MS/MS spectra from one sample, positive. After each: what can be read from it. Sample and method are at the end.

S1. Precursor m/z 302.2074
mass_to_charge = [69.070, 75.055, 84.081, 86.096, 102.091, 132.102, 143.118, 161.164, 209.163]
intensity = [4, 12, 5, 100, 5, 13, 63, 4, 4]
assignment = ["C5H9+", "C2H7N2O+", "C5H10N+", "C5H12N+", "C5H12NO+", "C6H14NO2+ (C8H14N2O2 lost)", "C7H15N2O+ (C7H13NO3 lost)", "", ""]
Result: C14H28N3O4+; most likely C14H27N3O4 as [M+H]+. No structure assigned. Estimated probability 0.97. Eluted at 3.9 min.
Chance of each structure for C14H27N3O4 [M+H]+: Gly-Ile-Ile, CCC(C)C(NC(=O)C(NC(=O)CN)C(C)CC)C(=O)O 0.17 | Gly-Leu-Ile, CCC(C)C(NC(=O)C(CC(C)C)NC(=O)CN)C(=O)O 0.05 | Gly-Ile-Leu, CCC(C)C(NC(=O)CN)C(=O)NC(CC(C)C)C(=O)O 0.04 | other 0.74

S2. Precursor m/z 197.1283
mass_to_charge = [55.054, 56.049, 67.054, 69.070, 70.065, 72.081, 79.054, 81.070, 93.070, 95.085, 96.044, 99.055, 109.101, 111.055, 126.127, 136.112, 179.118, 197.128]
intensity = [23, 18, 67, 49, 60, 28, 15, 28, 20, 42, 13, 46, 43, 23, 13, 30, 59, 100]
assignment = ["C4H7+ (C6H10N2O2 lost)", "C3H6N+ (C7H11NO2 lost)", "C5H7+ (C5H10N2O2 lost)", "C5H9+ (C5H8N2O2 lost)", "C4H8N+ (C6H9NO2 lost)", "C4H10N+ (C6H7NO2 lost)", "C6H7+ (C4H10N2O2 lost)", "C6H9+ (C4H8N2O2 lost)", "C7H9+ (C3H8N2O2 lost)", "C7H11+ (C3H6N2O2 lost)", "C5H6NO+ (C5H11NO lost)", "C4H7N2O+ (C6H10O lost)", "C8H13+ (C2H4N2O2 lost)", "C5H7N2O+ (C5H10O lost)", "C8H16N+ (C2HNO2 lost)", "C9H14N+ (CH3NO2 lost)", "C10H15N2O+ (H2O lost)", "precursor"]
Result: Composition C10H17N2O2+; not identified further. Estimated probability 1.00. Eluted at 3.9 min.

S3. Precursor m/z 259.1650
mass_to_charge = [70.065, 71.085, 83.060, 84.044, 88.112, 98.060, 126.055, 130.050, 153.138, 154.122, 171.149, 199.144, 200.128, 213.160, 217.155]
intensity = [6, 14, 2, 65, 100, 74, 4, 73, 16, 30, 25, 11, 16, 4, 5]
assignment = ["C4H8N+ (C8H15NO4 lost)", "C5H11+ (C7H12N2O4 lost)", "", "C4H6NO+ (C8H17NO3 lost)", "C5H14N+ (C7H9NO4 lost)", "C5H8NO+ (C7H15NO3 lost)", "", "C5H8NO3+ (C7H15NO lost)", "C9H17N2+ (C3H6O4 lost)", "C9H16NO+ (C3H7NO3 lost)", "C9H19N2O+ (C3H4O3 lost)", "C10H19N2O2+ (C2H4O2 lost)", "C10H18NO3+ (C2H5NO lost)", "C11H21N2O2+ (CH2O2 lost)", "C10H21N2O3+ (C2H2O lost)"]
Result: C12H23N2O4+; most likely C12H22N2O4 as [M+H]+. No structure assigned. Likely class: Carboxylic acids and derivatives. Estimated probability 0.99. Eluted at 4.4 min.
Chance of each structure for C12H22N2O4 [M+H]+: CCCCCNC(=O)CCC(NC(C)=O)C(=O)O (in silico) 0.09 | CC(=O)NC(CCC(=O)NCCC(C)C)C(=O)O (in silico) 0.04 | other 0.87

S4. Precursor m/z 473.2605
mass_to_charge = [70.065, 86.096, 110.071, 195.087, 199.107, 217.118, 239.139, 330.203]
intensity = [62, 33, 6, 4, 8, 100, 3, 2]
assignment = ["C4H8N+", "C5H12N+", "C5H8N3+", "C8H11N4O2+", "C9H15N2O3+", "C9H17N2O4+", "", ""]
Result: Composition C21H37N4O8+; not identified further. Likely class: Polypeptides. Estimated probability 0.99. Eluted at 3.7 min.

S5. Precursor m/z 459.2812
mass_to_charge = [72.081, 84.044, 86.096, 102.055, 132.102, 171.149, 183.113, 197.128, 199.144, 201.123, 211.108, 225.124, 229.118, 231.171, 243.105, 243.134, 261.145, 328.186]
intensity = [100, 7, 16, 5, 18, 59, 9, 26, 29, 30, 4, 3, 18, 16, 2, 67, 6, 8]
assignment = ["C4H10N+", "C4H6NO+", "C5H12N+", "C4H8NO2+", "C6H14NO2+", "C9H19N2O+", "C9H15N2O2+", "C10H17N2O2+", "C10H19N2O2+", "C9H17N2O3+", "C10H15N2O3+", "", "C10H17N2O4+", "C11H23N2O3+", "", "C11H19N2O4+", "C11H21N2O5+ (C10H18N2O2 lost)", "C15H26N3O5+ (C6H13NO2 lost)"]
Result: C21H39N4O7+; most likely C21H38N4O7 as [M+H]+. No structure assigned. Estimated probability 1.00. Eluted at 3.9 min.
Chance of each structure for C21H38N4O7 [M+H]+: CC(C)CC(NC(=O)C(CCC(=O)O)NC(=O)C(NC(=O)C(N)C(C)C)C(C)C)C(=O)O (in silico) 0.13 | CCC(C)C(NC(=O)C(CCC(=O)O)NC(=O)C(NC(=O)C(N)C(C)C)C(C)C)C(=O)O (in silico) 0.03 | other 0.84

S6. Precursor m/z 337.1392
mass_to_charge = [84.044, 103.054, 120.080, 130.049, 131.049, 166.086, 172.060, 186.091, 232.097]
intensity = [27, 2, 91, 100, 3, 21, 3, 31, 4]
assignment = ["C4H6NO+", "", "C8H10N+", "C5H8NO3+", "", "C9H12NO2+ (C7H9NO4 lost)", "", "C12H12NO+ (C4H9NO5 lost)", ""]
Result: C16H21N2O6+; most likely C16H20N2O6 as [M+H]+. No structure assigned. Likely class: Carboxylic acids and derivatives. Estimated probability 1.00. Eluted at 3.9 min.
Chance of each structure for C16H20N2O6 [M+H]+: CC(=O)NC(CCC(=O)NC(Cc1ccccc1)C(=O)O)C(=O)O (in silico) 0.19 | other 0.81

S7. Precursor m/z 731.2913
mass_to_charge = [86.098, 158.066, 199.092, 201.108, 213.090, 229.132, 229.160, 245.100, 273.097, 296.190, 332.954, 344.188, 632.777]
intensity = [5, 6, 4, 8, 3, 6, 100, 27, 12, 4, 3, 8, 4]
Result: Not annotated. Eluted at 4.5 min.

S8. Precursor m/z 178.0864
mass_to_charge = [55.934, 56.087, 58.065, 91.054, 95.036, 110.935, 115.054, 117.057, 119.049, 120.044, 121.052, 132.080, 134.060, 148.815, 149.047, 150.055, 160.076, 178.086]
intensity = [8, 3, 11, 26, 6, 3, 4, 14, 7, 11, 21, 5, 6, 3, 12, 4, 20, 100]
assignment = ["", "", "C3H8N+ (C7H4O2 lost)", "C7H7+ (C3H5NO2 lost)", "C5H5NO+•", "", "C9H7+ (CH5NO2 lost)", "C8H7N+•", "C8H7O+ (C2H5NO lost)", "C7H6NO+ (C3H6O lost)", "C7H7NO+•", "C9H10N+ (CH2O2 lost)", "C8H8NO+ (C2H4O lost)", "", "C8H7NO2+•", "C8H8NO2+ (C2H4 lost)", "C10H10NO+ (H2O lost)", "precursor"]
Result: Composition C10H12NO2+; not identified further. Estimated probability 0.99. Eluted at 4.4 min.

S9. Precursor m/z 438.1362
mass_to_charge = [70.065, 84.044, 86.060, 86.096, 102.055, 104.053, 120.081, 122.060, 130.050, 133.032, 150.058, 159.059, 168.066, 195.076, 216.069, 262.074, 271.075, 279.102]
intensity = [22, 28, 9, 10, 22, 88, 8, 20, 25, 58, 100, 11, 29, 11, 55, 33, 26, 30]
assignment = ["C4H8N+", "C4H6NO+", "C4H8NO+", "C5H12N+", "C4H8NO2+", "C4H10NS+", "C8H10N+", "C7H8NO+", "C5H8NO3+", "C5H9O2S+", "C5H12NO2S+", "C6H11N2OS+", "C8H10NO3+", "C9H11N2O3+", "C9H14NO3S+", "C10H16NO5S+ (C6H12N2O2S lost)", "", ""]
Result: C16H28N3O7S2+; most likely C16H27N3O7S2 as [M+H]+. No structure assigned. Estimated probability 0.95. Eluted at 3.8 min.
Chance of each structure for C16H27N3O7S2 [M+H]+: CSCCC(NC(=O)CCC(NC(=O)C(CCSC)NC=O)C(=O)O)C(=O)O (in silico) 0.18 | other 0.82

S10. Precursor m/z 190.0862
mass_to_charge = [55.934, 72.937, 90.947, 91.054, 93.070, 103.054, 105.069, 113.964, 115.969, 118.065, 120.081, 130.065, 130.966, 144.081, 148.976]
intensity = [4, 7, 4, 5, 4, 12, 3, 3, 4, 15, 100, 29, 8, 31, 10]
assignment = ["", "", "", "C7H7+ (C4H5NO2 lost)", "C7H9+ (C4H3NO2 lost)", "C8H7+ (C3H5NO2 lost)", "", "", "", "C8H8N+ (C3H4O2 lost)", "C8H10N+ (C3H2O2 lost)", "C9H8N+ (C2H4O2 lost)", "", "C10H10N+ (CH2O2 lost)", ""]
Result: C11H12NO2+; most likely C11H11NO2 as [M+H]+. No structure assigned. Estimated probability 0.93. Eluted at 4.3 min.

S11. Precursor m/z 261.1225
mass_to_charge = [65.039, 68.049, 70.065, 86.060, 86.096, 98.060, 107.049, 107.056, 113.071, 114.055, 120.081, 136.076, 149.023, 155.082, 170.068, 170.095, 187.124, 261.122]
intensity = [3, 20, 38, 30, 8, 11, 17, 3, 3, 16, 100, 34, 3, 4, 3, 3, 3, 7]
assignment = ["", "C4H6N+ (C10H11NO3 lost)", "C4H8N+ (C10H9NO3 lost)", "C4H8NO+ (C10H9NO2 lost)", "C5H12N+ (C9H5NO3 lost)", "C5H8NO+ (C9H9NO2 lost)", "C7H7O+ (C7H10N2O2 lost)", "", "", "C5H8NO2+ (C9H9NO lost)", "C8H10N+ (C6H7NO3 lost)", "C8H10NO+ (C6H7NO2 lost)", "", "", "", "", "", "precursor"]
Result: C14H17N2O3+; most likely C14H16N2O3 as [M+H]+. No structure assigned. Likely class: Carboxylic acids and derivatives. Estimated probability 0.94. Eluted at 3.7 min.
Chance of each structure for C14H16N2O3 [M+H]+: cyclo(Phe-4-Hyp), O=C1C(Cc2ccccc2)N=C(O)C2CC(O)CN12 0.30 | cyclo(tyrosyl-prolyl), O=C1NC(Cc2ccc(O)cc2)C(=O)N2CCCC12 0.27 | cyclo(-L-Phe-D-6-Hyp), O=C1C(Cc2ccccc2)N=C(O)C2(O)CCCN12 0.09 | O=C1NC(Cc2ccccc2)C(=O)N2CCC(O)C12 0.03 | other 0.31

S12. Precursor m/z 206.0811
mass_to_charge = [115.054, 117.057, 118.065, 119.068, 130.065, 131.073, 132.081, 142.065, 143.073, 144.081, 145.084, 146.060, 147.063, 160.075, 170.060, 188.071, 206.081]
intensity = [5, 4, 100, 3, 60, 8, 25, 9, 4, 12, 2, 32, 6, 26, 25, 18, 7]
assignment = ["C9H7+ (C2H5NO3 lost)", "", "C8H8N+ (C3H4O3 lost)", "", "C9H8N+ indolylmethyl (quinolinium)", "", "C9H10N+ (C2H2O3 lost)", "C10H8N+ (CH2O2 + H2O lost)", "", "C10H10N+ (CH2O3 lost)", "", "C9H8NO+ (C2H4O2 lost)", "", "C10H10NO+ (CH2O2 lost)", "C11H8NO+ (2 H2O lost)", "C11H10NO2+ (H2O lost)", "precursor"]
Result: Neutral formula C11H11NO3 ([M+H]+); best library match Indolelactic acid, SMILES c1(CC(O)C(=O)O)c[nH]c2ccccc12. Class: Indoles and derivatives. Eluted at 4.5 min.

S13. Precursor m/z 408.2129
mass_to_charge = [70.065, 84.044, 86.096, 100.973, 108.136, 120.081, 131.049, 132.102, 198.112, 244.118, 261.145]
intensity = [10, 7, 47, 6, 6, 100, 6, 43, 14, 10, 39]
assignment = ["C4H8N+", "C4H6NO+", "C5H12N+", "", "", "C8H10N+", "C9H7O+", "C6H14NO2+", "C10H16NO3+", "C11H18NO5+ (C9H12N2O lost)", "C11H21N2O5+ (C9H9NO lost)"]
Result: C20H30N3O6+; most likely C20H29N3O6 as [M+H]+. No structure assigned. Likely class: Carboxylic acids and derivatives. Estimated probability 0.99. Eluted at 4.0 min.
Chance of each structure for C20H29N3O6 [M+H]+: CC(C)CC(NC(=O)CCC(NC(=O)C(N)Cc1ccccc1)C(=O)O)C(=O)O (in silico) 0.16 | other 0.84

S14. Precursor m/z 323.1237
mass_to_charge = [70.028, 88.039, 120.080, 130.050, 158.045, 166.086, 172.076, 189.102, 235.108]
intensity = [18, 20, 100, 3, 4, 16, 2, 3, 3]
assignment = ["C3H4NO+", "C3H6NO2+", "C8H10N+", "", "C6H8NO4+ (C9H11NO2 lost)", "C9H12NO2+ (C6H7NO4 lost)", "", "", ""]
Result: C15H19N2O6+; most likely C15H18N2O6 as [M+H]+. No structure assigned. Likely class: Carboxylic acids and derivatives. Estimated probability 0.98. Eluted at 3.8 min.
Chance of each structure for C15H18N2O6 [M+H]+: CC(=O)NC(CC(=O)O)C(=O)NC(Cc1ccccc1)C(=O)O (in silico) 0.21 | other 0.79

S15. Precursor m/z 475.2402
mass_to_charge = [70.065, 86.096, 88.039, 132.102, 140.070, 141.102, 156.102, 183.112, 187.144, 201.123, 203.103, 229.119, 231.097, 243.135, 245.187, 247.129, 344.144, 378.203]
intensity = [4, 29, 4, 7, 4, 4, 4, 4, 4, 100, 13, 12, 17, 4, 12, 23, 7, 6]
assignment = ["C4H8N+", "C5H12N+", "C3H6NO2+", "C6H14NO2+", "C7H10NO2+", "C7H13N2O+", "", "C9H15N2O2+", "", "C9H17N2O3+", "C8H15N2O4+", "C10H17N2O4+", "C9H15N2O5+", "", "C12H25N2O3+", "C10H19N2O5+", "C14H22N3O7+ (C6H13NO2 lost)", ""]
Result: C20H35N4O9+; most likely C20H34N4O9 as [M+H]+. No structure assigned. Likely class: Polypeptides. Estimated probability 0.95. Eluted at 4.1 min.

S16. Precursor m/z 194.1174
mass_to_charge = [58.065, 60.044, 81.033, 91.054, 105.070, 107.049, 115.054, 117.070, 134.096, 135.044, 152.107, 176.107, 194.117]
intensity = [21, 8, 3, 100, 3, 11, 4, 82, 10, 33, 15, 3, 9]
assignment = ["C3H8N+ (C8H8O2 lost)", "C2H6NO+ (C9H10O lost)", "", "C7H7+ (C4H9NO2 lost)", "", "C7H7O+ (C4H9NO lost)", "", "C9H9+ (C2H7NO2 lost)", "C9H12N+ (C2H4O2 lost)", "C8H7O2+ (C3H9N lost)", "C9H14NO+ (C2H2O lost)", "", "precursor"]
Result: C11H16NO2+; most likely C11H15NO2 as [M+H]+. No structure assigned. Estimated probability 0.95. Eluted at 4.0 min.
Chance of each structure for C11H15NO2 [M+H]+: (2-amino-3-phenylpropyl) acetate, CC(=O)OCC(N)Cc1ccccc1 (in silico) 0.14 | other 0.86

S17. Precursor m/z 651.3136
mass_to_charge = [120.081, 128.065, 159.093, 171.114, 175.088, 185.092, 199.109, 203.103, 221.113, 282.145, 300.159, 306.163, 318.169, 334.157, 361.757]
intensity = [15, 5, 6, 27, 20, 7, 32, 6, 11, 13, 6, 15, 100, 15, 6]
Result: Unassigned. Eluted at 4.4 min.

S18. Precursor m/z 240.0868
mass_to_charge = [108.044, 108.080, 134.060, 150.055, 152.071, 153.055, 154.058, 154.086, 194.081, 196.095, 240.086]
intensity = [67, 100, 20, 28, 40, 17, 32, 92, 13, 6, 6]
assignment = ["C6H6NO+ (C5H8O4 lost)", "C7H10N+ (C4H4O5 lost)", "C8H8NO+ (C3H6O4 lost)", "C8H8NO2+ (C3H6O3 lost)", "C8H10NO2+ (C3H4O3 lost)", "C8H9O3+ (C3H5NO2 lost)", "", "C8H12NO2+ (C3H2O3 lost)", "C10H12NO3+ (CH2O2 lost)", "", "precursor"]
Result: C11H14NO5+; most likely C11H13NO5 as [M+H]+. No structure assigned. Estimated probability 0.94. Eluted at 4.3 min.
Chance of each structure for C11H13NO5 [M+H]+: CC(=O)c1c(C)c(C(=O)O)c(CC(=O)O)n1C 0.15 | COC(=O)C1Cc2cnoc2CC1(C)C(=O)O 0.05 | CC(=O)C(C(=O)O)c1c(C(=O)O)c(C)cn1C 0.04 | other 0.76

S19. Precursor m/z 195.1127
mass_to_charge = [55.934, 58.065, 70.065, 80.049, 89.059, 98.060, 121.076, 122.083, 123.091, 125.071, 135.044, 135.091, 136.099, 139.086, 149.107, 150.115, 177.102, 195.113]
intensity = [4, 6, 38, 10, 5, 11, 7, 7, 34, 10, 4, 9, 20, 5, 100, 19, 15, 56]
assignment = ["", "C3H8N+ (C7H7NO2 lost)", "C4H8N+ (C6H7NO2 lost)", "C5H6N+ (C5H9NO2 lost)", "", "C5H8NO+ (C5H7NO lost)", "C7H9N2+ (C3H6O2 lost)", "", "C7H11N2+ (C3H4O2 lost)", "C6H9N2O+ (C4H6O lost)", "", "C8H11N2+ (C2H4O2 lost)", "C8H12N2+•", "C7H11N2O+ (C3H4O lost)", "C9H13N2+ (CH2O2 lost)", "C9H14N2+•", "C10H13N2O+ (H2O lost)", "precursor"]
Result: Composition C10H15N2O2+; not identified further. Estimated probability 0.99. Eluted at 4.4 min.

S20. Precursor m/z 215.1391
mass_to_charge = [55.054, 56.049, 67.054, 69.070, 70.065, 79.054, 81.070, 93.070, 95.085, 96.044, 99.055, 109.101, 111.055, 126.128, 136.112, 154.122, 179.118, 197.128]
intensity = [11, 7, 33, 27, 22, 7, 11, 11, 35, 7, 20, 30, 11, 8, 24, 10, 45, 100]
assignment = ["C4H7+ (C6H12N2O3 lost)", "C3H6N+ (C7H13NO3 lost)", "C5H7+ (C5H12N2O3 lost)", "C5H9+ (C5H10N2O3 lost)", "C4H8N+ (C6H11NO3 lost)", "C6H7+ (C4H12N2O3 lost)", "C6H9+ (C4H10N2O3 lost)", "C7H9+ (C3H10N2O3 lost)", "C7H11+ (C3H8N2O3 lost)", "C5H6NO+ (C5H13NO2 lost)", "C4H7N2O+ (C6H12O2 lost)", "C8H13+ (C2H6N2O3 lost)", "C5H7N2O+ (C5H12O2 lost)", "C8H16N+ (C2H3NO3 lost)", "C9H14N+ (CH5NO3 lost)", "C9H16NO+ (CH3NO2 lost)", "C10H15N2O+ (2 H2O lost)", "C10H17N2O2+ (H2O lost)"]
Result: Composition C10H19N2O3+; not identified further. May be an in-source fragment. Estimated probability 1.00. Eluted at 3.9 min.

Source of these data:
Source: Amycolatopsis japonicum
Mass spectrometer: Orbitrap ID-X
Preparation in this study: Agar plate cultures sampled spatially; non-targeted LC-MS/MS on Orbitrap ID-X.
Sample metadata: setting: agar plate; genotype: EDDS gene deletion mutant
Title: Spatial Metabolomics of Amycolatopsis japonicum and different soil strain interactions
